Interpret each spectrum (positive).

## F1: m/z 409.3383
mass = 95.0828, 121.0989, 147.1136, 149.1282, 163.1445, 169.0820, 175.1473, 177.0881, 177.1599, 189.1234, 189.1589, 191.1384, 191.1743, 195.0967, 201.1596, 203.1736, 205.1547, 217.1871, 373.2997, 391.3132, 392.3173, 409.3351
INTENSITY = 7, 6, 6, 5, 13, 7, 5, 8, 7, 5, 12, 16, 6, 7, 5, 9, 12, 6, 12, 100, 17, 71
Not annotated. RT 13.6 min.

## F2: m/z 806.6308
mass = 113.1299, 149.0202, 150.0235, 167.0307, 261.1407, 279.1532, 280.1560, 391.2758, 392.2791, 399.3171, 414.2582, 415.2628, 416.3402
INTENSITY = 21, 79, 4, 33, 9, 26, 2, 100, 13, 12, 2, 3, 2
Unassigned. RT 14.4 min.

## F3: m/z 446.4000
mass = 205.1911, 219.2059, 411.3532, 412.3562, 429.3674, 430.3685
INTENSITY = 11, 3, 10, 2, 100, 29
annotation = -, -, -, -, C29H49O2+, -
Ion C29H52NO2+, likely [M+NH4]+ of C29H48O2; structure open. Estimated probability 0.91. RT 14.4 min.

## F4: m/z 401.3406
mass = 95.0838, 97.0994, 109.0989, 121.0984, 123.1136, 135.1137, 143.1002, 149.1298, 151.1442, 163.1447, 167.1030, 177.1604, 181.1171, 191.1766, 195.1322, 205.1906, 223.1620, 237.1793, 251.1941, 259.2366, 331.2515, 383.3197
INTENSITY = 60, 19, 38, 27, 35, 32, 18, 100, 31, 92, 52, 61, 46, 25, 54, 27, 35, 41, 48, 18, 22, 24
No confident match or formula. RT 14.5 min.

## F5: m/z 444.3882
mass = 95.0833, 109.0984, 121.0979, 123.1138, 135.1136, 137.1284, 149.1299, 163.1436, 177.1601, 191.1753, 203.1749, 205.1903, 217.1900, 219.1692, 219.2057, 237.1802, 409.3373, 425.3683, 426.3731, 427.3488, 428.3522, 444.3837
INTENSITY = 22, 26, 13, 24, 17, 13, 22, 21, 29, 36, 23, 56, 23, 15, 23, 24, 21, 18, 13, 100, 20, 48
Unassigned. RT 14.7 min.

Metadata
Organism or sample type: Euphorbia platyclada
Mass spectrometer: Maxis II q-TOF
Preparation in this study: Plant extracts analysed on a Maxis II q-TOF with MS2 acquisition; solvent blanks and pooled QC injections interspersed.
Dataset: Various plant parts
Keywords: Euphorbia, LC-MS
